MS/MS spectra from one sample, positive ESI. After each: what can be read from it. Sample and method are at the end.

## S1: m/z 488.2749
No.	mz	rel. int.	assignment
1	57.0706	20
2	69.0703	44	C5H9+
3	74.0969	39
4	78.0036	16
5	81.0702	41	C6H9+
6	83.0860	38
7	95.0856	59	C7H11+
8	97.0651	18
9	97.1016	34
10	107.0859	22
11	109.1014	22
12	120.9663	291
13	121.1013	30
14	135.1168	30
15	145.9977	92	C2H6NNaO3P+
16	164.0084	67	C2H8NNaO4P+
17	176.9929	83	C3H7NaO5P+
18	195.0033	198	C3H9NaO6P+
19	199.9343	18
20	304.6744	20
21	325.2741	518	C20H37O3+
22	365.2673	62	C20H38NaO4+
23	384.1739	18
24	409.7775	17
25	427.2220	357	C20H37NaO6P+ (loss of C2H7NO)
26	445.2333	999	C20H39NaO7P+ (loss of C2H5N)
27	488.2742	294	C22H44NNaO7P+ (precursor)
Assignment: Ion C22H44NNaO7P+, likely [M+Na]+ of C22H44NO7P; structure open. Likely class: Glycerophospholipids. Retention 11.5 min.

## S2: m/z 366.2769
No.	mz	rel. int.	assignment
1	57.0703	34
2	74.0968	42	C4H12N+
3	75.8890	28
4	98.9844	490	H4O4P+
5	105.0413	29
6	142.0266	999	C2H9NO4P+
7	232.8632	34
8	243.8386	28
9	309.1049	30
10	366.2773	930	C18H41NO4P+ (precursor)
Assignment: Ion C18H41NO4P+, likely [M+H]+ of C18H40NO4P; structure open. Likely class: Organic phosphoric acids and derivatives. Retention 11.6 min.
Structure candidates for C18H40NO4P [M+H]+, most likely first: 2-aminoethyl hexadecyl hydrogen phosphate, CCCCCCCCCCCCCCCCOP(=O)(O)OCCN, p=21%; other, p=79%

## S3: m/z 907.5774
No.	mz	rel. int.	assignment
1	57.0705	27
2	62.0606	252	C2H8NO+
3	71.0860	22
4	81.0702	21
5	83.0860	14
6	85.1016	15
7	95.0857	30
8	109.1012	11
9	142.0271	15
10	155.0105	42	C3H8O5P+
11	198.0530	14
12	216.0643	17
13	275.8975	10
14	282.2798	66	C18H36NO+
15	313.2741	999	C19H37O3+
16	393.2401	33
17	436.2836	162
18	454.2935	176	C21H45NO7P+
19	894.1947	10
Assignment: The ion is C42H89N2O14P2+. Likely class: Glycerophospholipids. Retention 11.6 min.

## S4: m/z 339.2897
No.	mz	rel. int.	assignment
1	55.0548	156	C4H7+
2	57.0341	144	C3H5O+
3	57.0704	148	C4H9+
4	67.0547	161	C5H7+
5	69.0703	368	C5H9+
6	71.0497	21	C4H7O+
7	71.0859	97	C5H11+
8	79.0546	44	C6H7+
9	81.0702	284	C6H9+
10	83.0858	364	C6H11+
11	85.0649	20	C5H9O+
12	85.1014	62	C6H13+
13	93.0700	104	C7H9+
14	95.0857	363	C7H11+
15	97.0649	42	C6H9O+
16	97.1013	210	C7H13+
17	107.0857	77	C8H11+
18	109.1014	171	C8H13+
19	111.0804	27	C7H11O+
20	111.1169	75	C8H15+
21	121.1014	161	C9H13+
22	123.1170	69	C9H15+
23	135.1170	152	C10H15+
24	149.1329	75	C11H17+
25	163.1484	43	C12H19+
26	247.2419	21	C18H31+ (loss of C3H8O3)
27	265.2532	49	C18H33O+ (loss of C3H6O2)
28	339.2899	999	C21H39O3+ (precursor)
Assignment: The ion is C21H39O3+. Likely class: Glycerolipids. Retention 11.6 min.

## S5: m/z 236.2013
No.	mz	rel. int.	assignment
1	57.0704	46	C4H9+
2	58.0656	43	C3H8N+
3	69.0703	134	C5H9+
4	81.0701	175	C6H9+
5	93.0699	53	C7H9+
6	95.0856	249	C7H11+
7	97.1011	40	C7H13+
8	100.0757	71	C5H10NO+
9	107.0859	111	C8H11+
10	109.1014	290	C8H13+
11	111.1169	50	C8H15+
12	112.0757	55	C6H10NO+
13	121.1015	181	C9H13+
14	123.1169	143	C9H15+
15	135.1167	84	C10H15+
16	137.0960	36	C9H13O+ (loss of C6H13N)
17	137.1325	214	C10H17+ (loss of C5H9NO)
18	140.1069	62	C8H14NO+ (loss of C7H12)
19	149.1320	36	C11H17+ (loss of C4H9NO)
20	154.1228	210	C9H16NO+ (loss of C6H10)
21	163.1117	40	C11H15O+ (loss of C4H11N)
22	166.1230	55	C10H16NO+ (loss of C5H10)
23	177.1642	133	C13H21+ (loss of C2H5NO)
24	180.1386	71	C11H18NO+ (loss of C4H8)
25	191.1795	249	C14H23+ (loss of CH3NO)
26	201.1648	55	C15H21+ (loss of H2O + NH3)
27	219.1745	160	C15H23O+ (loss of NH3)
28	236.2012	999	C15H26NO+ (precursor)
Assignment: Ion C15H26NO+, likely [M+H]+ of C15H25NO; structure open. Retention 11.6 min.
Structure candidates for C15H25NO [M+H]+, most likely first: 3,7,11-trimethyldodeca-2,6,10-trienamide, CC(C)=CCCC(C)=CCCC(C)=CC(N)=O, p=29%; CC(=CC(N)=O)CCC1=C(C)CCCC1(C)C (in silico), p=7%; other, p=64%

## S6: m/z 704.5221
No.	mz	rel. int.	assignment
1	55.0548	259	C4H7+
2	57.0705	850	C4H9+
3	67.0548	482	C5H7+
4	69.0703	551	C5H9+
5	71.0859	591	C5H11+
6	81.0701	858	C6H9+
7	83.0859	562	C6H11+
8	85.1014	435	C6H13+
9	87.0442	116	C4H7O2+
10	89.0598	756
11	93.0700	127	C7H9+
12	95.0857	999	C7H11+
13	97.1012	243	C7H13+
14	107.0858	123	C8H11+
15	109.1013	514	C8H13+
16	111.1169	117	C8H15+
17	121.1014	216	C9H13+
18	123.1170	153	C9H15+
19	133.0864	417
20	135.1171	260	C10H15+
21	137.1325	82	C10H17+
22	151.1473	71
23	177.1118	86
24	177.1628	69
25	184.0740	70	C5H15NO4P+
26	239.2382	88	C16H31O+
27	294.2801	178	C19H36NO+
28	563.5037	964	C36H67O4+
Assignment: The ion is C38H75NO8P+. Likely class: Glycerophospholipids. Retention 11.6 min.

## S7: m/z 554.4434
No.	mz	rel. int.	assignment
1	67.0546	84	C5H7+
2	72.9462	38
3	81.0700	163	C6H9+
4	102.0915	420	C5H12NO+
5	115.0394	89	C5H7O3+
6	123.1168	401	C9H15+
7	283.2644	573	C18H35O2+
8	340.3215	999	C21H42NO2+
9	366.3380	66	C23H44NO2+
10	402.7855	56
11	554.4401	160	C32H60NO6+ (precursor)
Assignment: The ion is C32H60NO6+. Retention 11.6 min.

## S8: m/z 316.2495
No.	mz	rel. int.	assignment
1	56.0501	99	C3H6N+
2	57.0705	41	C4H9+
3	60.0449	20
4	67.0545	20
5	69.0704	13
6	71.0859	48	C5H11+
7	74.0604	316	C3H8NO+
8	81.0702	38
9	83.0857	55	C6H11+
10	84.0444	30
11	85.1012	18
12	95.0857	34
13	97.1013	41	C7H13+
14	102.0551	593	C4H8NO2+
15	102.0913	18
16	109.1014	40	C8H13+
17	120.0657	999	C4H10NO3+
18	123.1168	31
19	187.1122	17
20	188.1156	39
21	224.2376	18
22	238.2534	14
23	252.2323	17
24	252.2696	14
25	270.2425	20
26	298.2381	155	C17H32NO3+ (loss of H2O)
27	298.2743	87
28	316.2483	40	C17H34NO4+ (precursor)
Assignment: The ion is C17H34NO4+. Likely class: Carboxylic acids and derivatives. Retention 11.6 min.

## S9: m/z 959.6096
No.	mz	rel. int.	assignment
1	55.0548	22
2	57.0705	20
3	62.0605	368	C2H8NO+
4	67.0548	31
5	69.0704	47	C5H9+
6	81.0702	54	C6H9+
7	83.0858	34
8	95.0856	69	C7H11+
9	97.1014	31
10	98.9844	15
11	107.0857	12
12	109.1011	39
13	111.1169	16
14	121.1014	25
15	123.1170	17
16	124.0157	12
17	135.1170	21
18	142.0268	17
19	155.0105	69	C3H8O5P+
20	198.0533	27
21	216.0636	32
22	247.2419	18
23	265.2525	42	C18H33O+
24	308.2953	88	C20H38NO+
25	339.2898	999	C21H39O3+
26	419.2555	31
27	462.2982	174	C23H45NO6P+
28	480.3090	218	C23H47NO7P+
Assignment: The ion is C46H93N2O14P2+. Likely class: Glycerophospholipids. Retention 11.7 min.

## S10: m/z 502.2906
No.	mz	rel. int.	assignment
1	55.0548	20
2	67.0547	31
3	69.0703	60
4	81.0702	67	C6H9+
5	83.0857	59	C6H11+
6	95.0857	79	C7H11+
7	97.1015	27	C7H13+
8	107.0856	21	C8H11+
9	109.1013	57	C8H13+
10	119.0782	27
11	119.0855	124
12	120.9663	300
13	121.1011	33	C9H13+
14	133.1015	52
15	135.0808	61
16	145.9979	122	C2H6NNaO3P+
17	161.1329	236
18	164.0074	100
19	176.9927	71	C3H7NaO5P+
20	195.0032	250	C3H9NaO6P+
21	325.0376	28
22	328.2461	20
23	339.2901	370	C21H39O3+
24	361.2708	32
25	379.2820	67	C21H40NaO4+
26	441.2387	335	C21H39NaO6P+ (loss of C2H7NO)
27	459.2486	999	C21H41NaO7P+ (loss of C2H5N)
28	502.2906	203	C23H46NNaO7P+ (precursor)
Assignment: [M+Na]+ of C23H46NO7P. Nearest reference: LPE 18:1; the fit is partial. Class: lysophosphatidylethanolamine. Retention 11.7 min.

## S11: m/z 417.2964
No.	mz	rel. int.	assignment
1	57.0705	25
2	60.0449	121	C2H6NO+
3	69.0704	30
4	81.0702	32
5	83.0856	56	C6H11+
6	88.0395	28
7	95.0858	33
8	97.1013	55	C7H13+
9	105.0336	42	C7H5O+
10	106.0500	546	C3H8NO3+
11	109.1015	37
12	116.0344	135	C4H6NO3+
13	119.0857	53	C9H11+
14	120.0892	28
15	121.1017	21
16	123.1168	20
17	135.1173	30
18	145.0609	999	C5H9N2O3+
19	163.0717	69	C5H11N2O4+
20	187.0713	42	C7H11N2O4+
21	191.0710	24
22	219.2111	33
23	237.2218	50	C16H29O+
24	266.2480	205	C17H32NO+
25	284.2586	286	C17H34NO2+
26	312.2534	401	C18H34NO3+
27	381.2744	116	C21H37N2O4+ (loss of 2 H2O)
28	399.2862	232	C21H39N2O5+ (loss of H2O)
Assignment: Ion C21H41N2O6+, likely [M+H]+ of C21H40N2O6; structure open. Retention 11.7 min.
Structure candidates for C21H40N2O6 [M+H]+, most likely first: CCCCCCCCCCCCCC(O)CC(=O)NCC(=O)NC(CO)C(=O)O (in silico), p=15%; CC(C)CCCCCCCCCCC(O)CC(=O)NCC(=O)NC(CO)C(=O)O (in silico), p=6%; other, p=79%

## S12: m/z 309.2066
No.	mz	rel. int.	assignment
1	55.0187	41	C3H3O+
2	57.0343	46	C3H5O+
3	57.0704	145	C4H9+
4	67.0549	37
5	83.0860	44	C6H11+
6	85.0286	999	C4H5O2+
7	87.0443	128	C4H7O2+
8	93.0704	46	C7H9+
9	95.0859	30
10	97.1015	34
11	109.1017	41	C8H13+
12	115.0392	959	C5H7O3+
13	119.0860	34
14	121.1018	31
15	133.1012	74	C10H13+
16	137.0603	46	C8H9O2+
17	137.0961	30
18	161.0964	93	C11H13O+
19	165.0543	77	C9H9O3+
20	175.1120	315	C12H15O+
21	179.1073	50	C11H15O2+
22	193.1227	147	C12H17O2+
23	203.1070	90
24	221.1175	874	C13H17O3+ (loss of C5H12O)
25	253.1439	159	C14H21O4+ (loss of C4H8)
26	263.2006	29
27	277.1806	34
28	309.2072	109	C18H29O4+ (precursor)
Assignment: Ion C18H29O4+, likely [M+H]+ of C18H28O4; structure open. Retention 11.8 min.

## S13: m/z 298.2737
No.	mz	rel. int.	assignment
1	56.0501	30	C3H6N+
2	57.0704	34	C4H9+
3	60.0449	467	C2H6NO+
4	67.0547	112	C5H7+
5	69.0703	68	C5H9+
6	81.0701	179	C6H9+
7	83.0857	65	C6H11+
8	95.0857	180	C7H11+
9	97.1015	41	C7H13+
10	109.1010	120	C8H13+
11	123.1169	68	C9H15+
12	125.9268	35
13	170.8424	40
14	238.2532	210	C16H32N+ (loss of C2H4O2)
15	240.9319	37
16	256.2632	217	C16H34NO+ (loss of C2H2O)
17	280.2356	170
18	280.2626	70	C18H34NO+ (loss of H2O)
19	298.2741	999	C18H36NO2+ (precursor)
Assignment: The ion is C18H36NO2+. Retention 11.8 min.

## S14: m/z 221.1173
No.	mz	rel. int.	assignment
1	55.0184	63	C3H3O+
2	57.0705	166	C4H9+
3	71.0495	27
4	80.8946	18
5	95.0856	34
6	121.0650	22
7	133.1013	48	C10H13+ (loss of C3H4O3)
8	135.0794	22
9	137.0597	88	C8H9O2+ (loss of C5H8O)
10	147.0812	21
11	150.8819	17
12	161.0962	999	C11H13O+ (loss of C2H4O2)
13	165.0549	641	C9H9O3+ (loss of C4H8)
14	175.1121	278	C12H15O+ (loss of CH2O2)
15	179.1068	489	C11H15O2+ (loss of C2H2O)
16	193.1227	33
17	203.1069	211	C13H15O2+ (loss of H2O)
18	221.1175	699	C13H17O3+ (precursor)
Assignment: The ion is C13H17O3+. Retention 11.8 min.

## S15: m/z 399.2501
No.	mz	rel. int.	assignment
1	55.0549	490	C4H7+
2	57.0704	813	C4H9+
3	59.0497	94	C3H7O+
4	80.9127	39
5	83.0858	307	C6H11+
6	98.9843	177	H4O4P+
7	101.0963	313	C6H13O+
8	109.1009	54	C8H13+
9	115.9211	46
10	119.0859	66	C9H11+
11	124.9990	60
12	143.0104	144	C2H8O5P+
13	145.0603	55
14	199.0730	999	C6H16O5P+
15	243.0983	48
16	299.1623	450	C12H28O6P+
Assignment: The ion is C18H40O7P+. Likely class: Organic phosphoric acids and derivatives. Retention 11.9 min.

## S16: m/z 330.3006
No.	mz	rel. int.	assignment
1	55.0548	33
2	57.0704	28
3	60.0449	473	C2H6NO+
4	67.0547	96	C5H7+
5	69.0703	58	C5H9+
6	70.0655	43	C4H8N+
7	71.0860	17
8	81.0701	133	C6H9+
9	83.0857	75	C6H11+
10	84.0444	12
11	95.0856	157	C7H11+
12	97.1013	50	C7H13+
13	102.0550	26
14	109.1013	76	C8H13+
15	111.1170	14
16	123.1168	28
17	240.2687	34
18	252.2689	320	C17H34N+ (loss of C2H6O3)
19	270.2795	205	C17H36NO+ (loss of C2H4O2)
20	294.2794	129	C19H36NO+ (loss of 2 H2O)
21	312.2900	999	C19H38NO2+ (loss of H2O)
22	330.3009	32	C19H40NO3+ (precursor)
Assignment: The ion is C19H40NO3+. Retention 11.9 min.

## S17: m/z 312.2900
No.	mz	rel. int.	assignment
1	55.0547	27	C4H7+
2	57.0704	22	C4H9+
3	60.0449	482	C2H6NO+
4	67.0546	104	C5H7+
5	69.0703	63	C5H9+
6	70.0655	27	C4H8N+
7	71.0859	20	C5H11+
8	81.0701	172	C6H9+
9	83.0858	75	C6H11+
10	84.0442	12
11	85.1014	8
12	95.0857	161	C7H11+
13	97.1013	48	C7H13+
14	98.9840	39
15	102.0549	29	C4H8NO2+
16	109.1014	94	C8H13+
17	111.1170	14
18	113.0565	8
19	123.1168	28	C9H15+
20	137.1324	10
21	216.0731	9
22	240.2680	23	C16H34N+ (loss of C3H4O2)
23	252.2688	218	C17H34N+ (loss of C2H4O2)
24	270.2793	163	C17H36NO+ (loss of C2H2O)
25	294.2804	98	C19H36NO+ (loss of H2O)
26	312.2899	999	C19H38NO2+ (precursor)
Assignment: The ion is C19H38NO2+. Possibly an in-source product of S16. Retention 11.9 min.

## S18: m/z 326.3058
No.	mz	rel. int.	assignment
1	53.0048	22
2	55.0548	34	C4H7+
3	57.0704	47	C4H9+
4	59.0334	23
5	60.0449	437	C2H6NO+
6	67.0546	82	C5H7+
7	69.0703	56	C5H9+
8	70.0656	37	C4H8N+
9	81.0702	155	C6H9+
10	83.0856	79	C6H11+
11	95.0856	170	C7H11+
12	97.1009	53	C7H13+
13	109.1013	81	C8H13+
14	115.1205	28
15	123.1176	38	C9H15+
16	266.2850	202	C18H36N+ (loss of C2H4O2)
17	284.2946	188	C18H38NO+ (loss of C2H2O)
18	308.2953	147	C20H38NO+ (loss of H2O)
19	326.3057	999	C20H40NO2+ (precursor)
Assignment: The ion is C20H40NO2+. Retention 12.3 min.

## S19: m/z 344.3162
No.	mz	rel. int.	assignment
1	53.9262	11
2	55.0548	21
3	56.0499	20
4	57.0704	19
5	60.0449	444	C2H6NO+
6	67.0546	110	C5H7+
7	69.0702	42	C5H9+
8	70.0655	53	C4H8N+
9	71.0857	15
10	76.0395	19
11	81.0701	160	C6H9+
12	83.0857	69	C6H11+
13	84.0446	13
14	88.0757	52	C4H10NO+
15	95.0857	158	C7H11+
16	97.1014	52	C7H13+
17	102.0549	15
18	106.0864	115	C4H12NO2+
19	109.1015	95	C8H13+
20	111.1173	18
21	123.1168	39
22	254.2846	36
23	266.2846	344	C18H36N+ (loss of C2H6O3)
24	284.2951	195	C18H38NO+ (loss of C2H4O2)
25	308.2953	131	C20H38NO+ (loss of 2 H2O)
26	326.3057	999	C20H40NO2+ (loss of H2O)
27	339.8415	14
28	344.3167	30	C20H42NO3+ (precursor)
Assignment: Lipid Cer 20:0;O2 (C20H41NO3, [M+H]+); chains and positions are not fixed. Retention 12.3 min.

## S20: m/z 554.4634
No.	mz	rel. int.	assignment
1	70.0343	50
2	74.9087	55
3	79.9529	55
4	89.0599	999
5	133.0861	809
6	177.1123	97
7	221.1396	62
8	327.2020	486	C14H31O8+
9	417.8014	87
10	502.1225	63
Assignment: Ion C29H64NO8+, likely [M+NH4]+ of C29H60O8; structure open. Retention 12.4 min.
Structure candidates for C29H60O8 [M+NH4]+, most likely first: CCCCCCCCCCCCCCCOCCOCCOCCOCCOCCOCCOCCO, p=24%; CCCCCCCCCCCCCC(C)OCCOCCOCCOCCOCCOCCOCCO (in silico), p=6%; other, p=70%

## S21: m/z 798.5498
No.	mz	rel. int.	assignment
1	55.0547	49	C4H7+
2	60.0449	107	C2H6NO+
3	63.0493	42
4	64.8944	53
5	67.0547	146	C5H7+
6	69.0702	62	C5H9+
7	70.0653	47	C4H8N+
8	81.0702	117	C6H9+
9	83.0857	99	C6H11+
10	84.0447	85	C4H6NO+
11	95.0856	193	C7H11+
12	97.1013	67	C7H13+
13	109.1013	64	C8H13+
14	252.2695	166	C17H34N+
15	268.2643	53	C17H34NO+
16	270.2783	80	C17H36NO+
17	294.2787	126	C19H36NO+
18	312.2914	337	C19H38NO2+
19	378.1737	68
20	538.5191	999	C34H68NO3+
Assignment: Ion C40H81NO12P+, likely [M+H]+ of C40H80NO12P; structure open. Likely class: Sphingolipids. Retention 14.4 min.

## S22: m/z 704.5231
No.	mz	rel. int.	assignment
1	55.0548	226	C4H7+
2	57.0704	468	C4H9+
3	67.0547	399	C5H7+
4	69.0703	408	C5H9+
5	71.0859	273	C5H11+
6	79.0544	80	C6H7+
7	81.0701	642	C6H9+
8	83.0859	423	C6H11+
9	84.1023	57
10	85.1013	283	C6H13+
11	93.0699	153	C7H9+
12	95.0857	810	C7H11+
13	97.1012	367	C7H13+
14	107.0857	149	C8H11+
15	109.1011	343	C8H13+
16	121.1013	128	C9H13+
17	123.1167	135	C9H15+
18	135.1171	115	C10H15+
19	137.1328	108	C10H17+
20	149.1324	93	C11H17+
21	183.2106	68	C13H27+
22	184.0739	117	C5H15NO4P+
23	239.2380	93	C16H31O+
24	286.3203	63
25	294.2802	185	C19H36NO+
26	325.2755	74	C20H37O3+
27	431.2636	67
28	563.5045	999	C36H67O4+
Assignment: The ion is C38H75NO8P+. Likely class: Glycerophospholipids. Retention 14.4 min.

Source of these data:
Sample origin: Bacteroides thetaiotaomicron
Acquired on: Q Exactive
Method: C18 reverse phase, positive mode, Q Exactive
Medium: PSB
Strain: VPI-5482
Extract: C18 SPE, methanol-water (1:1)
Time: 72 h
Treatment: Fries extract
Dataset: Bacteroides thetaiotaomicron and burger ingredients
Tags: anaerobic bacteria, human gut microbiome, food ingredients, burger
